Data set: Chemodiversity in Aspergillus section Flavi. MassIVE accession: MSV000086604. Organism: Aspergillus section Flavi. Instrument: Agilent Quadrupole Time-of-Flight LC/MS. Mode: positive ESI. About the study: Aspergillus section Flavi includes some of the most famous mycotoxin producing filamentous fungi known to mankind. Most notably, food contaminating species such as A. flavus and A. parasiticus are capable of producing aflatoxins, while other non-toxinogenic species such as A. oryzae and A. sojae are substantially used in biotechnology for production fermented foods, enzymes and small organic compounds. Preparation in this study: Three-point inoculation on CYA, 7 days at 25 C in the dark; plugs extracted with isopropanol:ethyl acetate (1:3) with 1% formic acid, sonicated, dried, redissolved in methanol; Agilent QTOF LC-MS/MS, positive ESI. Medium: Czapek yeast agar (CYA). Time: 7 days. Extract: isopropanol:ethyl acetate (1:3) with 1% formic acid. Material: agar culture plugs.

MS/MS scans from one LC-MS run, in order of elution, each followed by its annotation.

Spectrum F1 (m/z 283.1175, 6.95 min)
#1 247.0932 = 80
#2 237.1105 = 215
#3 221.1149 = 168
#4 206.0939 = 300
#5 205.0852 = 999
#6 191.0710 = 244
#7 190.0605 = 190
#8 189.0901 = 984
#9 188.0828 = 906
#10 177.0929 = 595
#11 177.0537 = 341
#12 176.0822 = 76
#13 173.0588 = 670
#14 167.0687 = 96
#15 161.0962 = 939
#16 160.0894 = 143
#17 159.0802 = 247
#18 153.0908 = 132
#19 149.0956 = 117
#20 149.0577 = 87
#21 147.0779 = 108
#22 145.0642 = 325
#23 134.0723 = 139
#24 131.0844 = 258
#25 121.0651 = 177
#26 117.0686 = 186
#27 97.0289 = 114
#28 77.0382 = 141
C14H19O6+; most likely C14H18O6 as [M+H]+. No structure assigned. Estimated probability 0.75.

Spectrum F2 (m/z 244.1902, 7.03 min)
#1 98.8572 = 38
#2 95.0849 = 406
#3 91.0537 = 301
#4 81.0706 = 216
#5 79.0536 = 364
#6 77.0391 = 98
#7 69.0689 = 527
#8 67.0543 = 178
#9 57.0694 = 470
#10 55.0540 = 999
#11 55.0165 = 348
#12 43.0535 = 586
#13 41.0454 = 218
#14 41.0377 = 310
Ion formula C13H26NO3+; adduct and structure open. Class: Fatty Acyls. Estimated probability 1.00.

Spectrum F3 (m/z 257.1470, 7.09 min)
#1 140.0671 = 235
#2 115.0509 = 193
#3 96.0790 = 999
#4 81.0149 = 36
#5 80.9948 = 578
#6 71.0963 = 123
Ion formula C10H22N2NaO4+; adduct and structure open. Estimated probability 0.97.

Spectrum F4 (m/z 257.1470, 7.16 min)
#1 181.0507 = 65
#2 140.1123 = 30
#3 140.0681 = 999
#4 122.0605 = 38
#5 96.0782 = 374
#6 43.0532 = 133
Ion formula C10H22N2NaO4+; adduct and structure open. Estimated probability 0.99.

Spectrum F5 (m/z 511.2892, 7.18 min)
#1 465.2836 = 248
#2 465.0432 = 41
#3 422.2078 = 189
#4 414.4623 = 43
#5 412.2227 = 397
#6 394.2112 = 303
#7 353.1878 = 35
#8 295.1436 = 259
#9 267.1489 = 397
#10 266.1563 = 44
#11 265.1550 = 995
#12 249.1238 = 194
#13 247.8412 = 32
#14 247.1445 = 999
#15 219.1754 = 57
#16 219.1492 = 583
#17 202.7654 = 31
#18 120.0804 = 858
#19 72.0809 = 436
C28H39N4O5+; most likely C28H38N4O5 as [M+H]+. No structure assigned. Class: Polypeptides. Estimated probability 0.95.
Candidates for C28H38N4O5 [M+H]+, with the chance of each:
- 0.20 CC(C)C(N)C(=O)NC(Cc1ccccc1)C(=O)NC(Cc1ccccc1)C(=O)NC(C(=O)O)C(C)C (in silico)
- 0.05 Bilaid A, CC(C)C(NC(=O)C(N)Cc1ccccc1)C(=O)NC(C(=O)NC(Cc1ccccc1)C(=O)O)C(C)C
- 0.75 other

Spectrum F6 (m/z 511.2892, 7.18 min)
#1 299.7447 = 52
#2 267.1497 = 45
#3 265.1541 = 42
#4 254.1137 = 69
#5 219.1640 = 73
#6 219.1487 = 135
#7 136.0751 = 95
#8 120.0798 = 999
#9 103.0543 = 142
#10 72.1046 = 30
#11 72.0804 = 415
C28H39N4O5+; most likely C28H38N4O5 as [M+H]+. No structure assigned. Estimated probability 0.92.
Candidates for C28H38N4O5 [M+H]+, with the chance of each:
- 0.30 Bilaid A, CC(C)C(NC(=O)C(N)Cc1ccccc1)C(=O)NC(C(=O)NC(Cc1ccccc1)C(=O)O)C(C)C
- 0.05 CC(C)C(N)C(=O)NC(C(=O)NC(Cc1ccccc1)C(=O)NC(Cc1ccccc1)C(=O)O)C(C)C (in silico)
- 0.03 CC(C)C(N)C(=O)NC(Cc1ccccc1)C(=O)NC(C(=O)NC(Cc1ccccc1)C(=O)O)C(C)C (in silico)
- 0.62 other

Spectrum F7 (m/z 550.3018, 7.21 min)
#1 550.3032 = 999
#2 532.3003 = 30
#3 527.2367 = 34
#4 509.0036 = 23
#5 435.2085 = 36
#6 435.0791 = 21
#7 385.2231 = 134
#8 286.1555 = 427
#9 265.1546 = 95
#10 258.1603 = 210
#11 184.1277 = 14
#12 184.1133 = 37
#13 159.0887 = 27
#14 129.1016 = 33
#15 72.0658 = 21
Ion formula C30H40N5O5+; adduct and structure open. Estimated probability 0.93.
Candidates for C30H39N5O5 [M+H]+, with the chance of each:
- 0.34 Psegynamide A, CC(C)C(NC(=O)C(N)Cc1c[nH]c2ccccc12)C(=O)NC(C(=O)NC(Cc1ccccc1)C(=O)O)C(C)C
- 0.05 CC(C)C(N)C(=O)NC(Cc1c[nH]c2ccccc12)C(=O)NC(C(=O)NC(Cc1ccccc1)C(=O)O)C(C)C (in silico)
- 0.04 CC(C)C(NC(=O)C(Cc1c[nH]c2ccccc12)NC(=O)OC(C)(C)C)C(=O)NC(Cc1ccccc1)C(N)=O
- 0.03 CC(C)C(NC(=O)C(Cc1ccccc1)NC(=O)C(NC(=O)C(N)Cc1c[nH]c2ccccc12)C(C)C)C(=O)O (in silico)
- 0.54 other

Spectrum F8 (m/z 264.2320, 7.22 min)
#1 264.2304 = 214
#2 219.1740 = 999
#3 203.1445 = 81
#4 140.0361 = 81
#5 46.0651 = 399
C17H30NO+; most likely C17H29NO as [M+H]+. No structure assigned. Class: Benzene and substituted derivatives. Estimated probability 0.99.
Candidates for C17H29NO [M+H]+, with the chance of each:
- 0.22 CN(C)Cc1cc(C(C)(C)C)c(O)c(C(C)(C)C)c1
- 0.04 2,6-ditert-butyl-4-(ethylaminomethyl)phenol, CCNCc1cc(C(C)(C)C)c(O)c(C(C)(C)C)c1
- 0.74 other

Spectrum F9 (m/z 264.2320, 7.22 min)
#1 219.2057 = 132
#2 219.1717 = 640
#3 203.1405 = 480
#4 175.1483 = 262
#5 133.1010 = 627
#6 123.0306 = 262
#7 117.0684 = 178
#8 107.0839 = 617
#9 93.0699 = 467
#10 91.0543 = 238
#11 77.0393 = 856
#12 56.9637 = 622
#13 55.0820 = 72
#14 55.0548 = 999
Ion formula C17H30NO+; adduct and structure open. Estimated probability 0.99.

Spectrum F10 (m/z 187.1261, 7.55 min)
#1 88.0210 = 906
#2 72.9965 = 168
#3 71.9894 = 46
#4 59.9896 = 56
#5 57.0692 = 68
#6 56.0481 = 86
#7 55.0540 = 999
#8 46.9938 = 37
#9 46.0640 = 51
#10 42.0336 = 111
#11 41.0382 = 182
C9H19N2S+; most likely C9H18N2S as [M+H]+. No structure assigned. Estimated probability 0.93.
Candidates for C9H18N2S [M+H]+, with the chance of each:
- 0.24 3-cyclohexyl-1,1-dimethylthiourea, CN(C)C(=S)NC1CCCCC1
- 0.76 other

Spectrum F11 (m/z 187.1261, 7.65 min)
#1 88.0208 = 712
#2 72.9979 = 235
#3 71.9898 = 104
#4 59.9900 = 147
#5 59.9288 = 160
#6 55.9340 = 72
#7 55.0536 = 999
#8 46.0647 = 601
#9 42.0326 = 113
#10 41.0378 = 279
C9H19N2S+; most likely C9H18N2S as [M+H]+. No structure assigned. Estimated probability 0.93.
Candidates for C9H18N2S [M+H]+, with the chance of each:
- 0.24 3-cyclohexyl-1,1-dimethylthiourea, CN(C)C(=S)NC1CCCCC1
- 0.76 other

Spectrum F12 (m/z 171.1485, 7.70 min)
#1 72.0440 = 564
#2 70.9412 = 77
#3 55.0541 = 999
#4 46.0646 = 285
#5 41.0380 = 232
C9H19N2O+; most likely C9H18N2O as [M+H]+. No structure assigned. Class: Organic carbonic acids and derivatives. Estimated probability 0.99.
Candidates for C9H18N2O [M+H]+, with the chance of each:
- 0.28 3-Cyclohexyl-1,1-dimethylurea, CN(C)C(=O)NC1CCCCC1
- 0.72 other

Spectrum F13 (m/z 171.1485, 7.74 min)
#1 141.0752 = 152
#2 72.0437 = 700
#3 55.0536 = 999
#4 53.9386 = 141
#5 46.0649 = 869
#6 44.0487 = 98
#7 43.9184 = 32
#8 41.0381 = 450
C9H19N2O+; most likely C9H18N2O as [M+H]+. No structure assigned. Estimated probability 0.98.
Candidates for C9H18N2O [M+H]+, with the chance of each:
- 0.28 3-Cyclohexyl-1,1-dimethylurea, CN(C)C(=O)NC1CCCCC1
- 0.72 other

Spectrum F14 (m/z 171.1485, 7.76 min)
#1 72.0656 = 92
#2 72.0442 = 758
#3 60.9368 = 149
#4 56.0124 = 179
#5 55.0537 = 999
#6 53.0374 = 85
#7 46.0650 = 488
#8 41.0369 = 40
C9H19N2O+; most likely C9H18N2O as [M+H]+. No structure assigned. Estimated probability 0.98.
Candidates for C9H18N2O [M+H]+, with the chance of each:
- 0.28 3-Cyclohexyl-1,1-dimethylurea, CN(C)C(=O)NC1CCCCC1
- 0.72 other

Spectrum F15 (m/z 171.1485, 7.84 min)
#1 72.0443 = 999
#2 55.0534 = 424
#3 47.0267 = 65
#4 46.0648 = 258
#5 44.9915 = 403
C9H19N2O+; most likely C9H18N2O as [M+H]+. No structure assigned. Estimated probability 0.96.
Candidates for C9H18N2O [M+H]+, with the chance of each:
- 0.28 3-Cyclohexyl-1,1-dimethylurea, CN(C)C(=O)NC1CCCCC1
- 0.72 other

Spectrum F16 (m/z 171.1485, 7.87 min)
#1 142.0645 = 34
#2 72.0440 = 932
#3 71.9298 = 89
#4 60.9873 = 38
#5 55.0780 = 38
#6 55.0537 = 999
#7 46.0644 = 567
C9H19N2O+; most likely C9H18N2O as [M+H]+. No structure assigned. Class: Organic carbonic acids and derivatives. Estimated probability 0.99.
Candidates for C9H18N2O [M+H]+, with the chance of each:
- 0.28 3-Cyclohexyl-1,1-dimethylurea, CN(C)C(=O)NC1CCCCC1
- 0.72 other

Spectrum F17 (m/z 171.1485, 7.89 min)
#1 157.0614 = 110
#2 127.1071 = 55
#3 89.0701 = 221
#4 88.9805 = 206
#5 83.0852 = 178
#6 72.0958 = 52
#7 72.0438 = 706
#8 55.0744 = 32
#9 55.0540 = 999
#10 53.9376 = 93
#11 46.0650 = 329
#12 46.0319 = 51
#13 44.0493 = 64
C9H19N2O+; most likely C9H18N2O as [M+H]+. No structure assigned. Class: Organic carbonic acids and derivatives. Estimated probability 0.94.
Candidates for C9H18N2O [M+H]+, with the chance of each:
- 0.18 3-Cyclohexyl-1,1-dimethylurea, CN(C)C(=O)NC1CCCCC1
- 0.82 other

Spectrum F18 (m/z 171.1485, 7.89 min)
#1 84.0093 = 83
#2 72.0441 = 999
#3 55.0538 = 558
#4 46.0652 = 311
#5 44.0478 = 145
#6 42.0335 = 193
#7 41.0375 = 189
C9H19N2O+; most likely C9H18N2O as [M+H]+. No structure assigned. Estimated probability 0.97.
Candidates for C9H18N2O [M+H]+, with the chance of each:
- 0.28 3-Cyclohexyl-1,1-dimethylurea, CN(C)C(=O)NC1CCCCC1
- 0.72 other

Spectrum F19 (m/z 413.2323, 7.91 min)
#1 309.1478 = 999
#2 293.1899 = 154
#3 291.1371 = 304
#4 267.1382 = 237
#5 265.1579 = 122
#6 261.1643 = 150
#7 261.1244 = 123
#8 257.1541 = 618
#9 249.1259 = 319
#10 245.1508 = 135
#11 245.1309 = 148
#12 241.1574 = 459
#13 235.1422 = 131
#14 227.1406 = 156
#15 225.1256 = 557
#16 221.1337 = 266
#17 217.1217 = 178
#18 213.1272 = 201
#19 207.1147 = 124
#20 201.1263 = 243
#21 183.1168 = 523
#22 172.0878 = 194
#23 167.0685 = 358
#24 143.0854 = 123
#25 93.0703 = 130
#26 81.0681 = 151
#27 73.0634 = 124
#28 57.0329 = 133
Ion formula C25H33O5+; adduct and structure open. Estimated probability 0.93.

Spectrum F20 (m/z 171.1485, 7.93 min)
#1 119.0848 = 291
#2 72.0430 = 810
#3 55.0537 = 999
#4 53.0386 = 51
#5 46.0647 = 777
C9H19N2O+; most likely C9H18N2O as [M+H]+. No structure assigned. Class: Organic carbonic acids and derivatives. Estimated probability 0.99.
Candidates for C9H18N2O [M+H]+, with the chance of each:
- 0.28 3-Cyclohexyl-1,1-dimethylurea, CN(C)C(=O)NC1CCCCC1
- 0.72 other

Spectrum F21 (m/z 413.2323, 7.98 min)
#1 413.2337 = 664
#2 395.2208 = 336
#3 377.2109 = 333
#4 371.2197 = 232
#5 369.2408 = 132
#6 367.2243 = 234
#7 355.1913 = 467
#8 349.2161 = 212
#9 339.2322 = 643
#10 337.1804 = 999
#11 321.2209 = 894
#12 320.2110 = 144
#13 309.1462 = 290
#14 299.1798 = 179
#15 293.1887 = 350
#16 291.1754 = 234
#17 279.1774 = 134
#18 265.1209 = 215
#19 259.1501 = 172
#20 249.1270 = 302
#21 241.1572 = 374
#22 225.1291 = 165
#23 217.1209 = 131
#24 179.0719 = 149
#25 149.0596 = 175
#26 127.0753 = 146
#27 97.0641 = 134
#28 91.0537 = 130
Ion formula C25H33O5+; adduct and structure open. Estimated probability 0.98.

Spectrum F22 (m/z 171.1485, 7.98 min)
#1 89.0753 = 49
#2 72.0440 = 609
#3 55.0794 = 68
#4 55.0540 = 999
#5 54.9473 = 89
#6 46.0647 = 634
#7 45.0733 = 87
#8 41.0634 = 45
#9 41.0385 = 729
C9H19N2O+; most likely C9H18N2O as [M+H]+. No structure assigned. Estimated probability 0.97.
Candidates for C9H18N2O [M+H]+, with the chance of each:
- 0.28 3-Cyclohexyl-1,1-dimethylurea, CN(C)C(=O)NC1CCCCC1
- 0.72 other
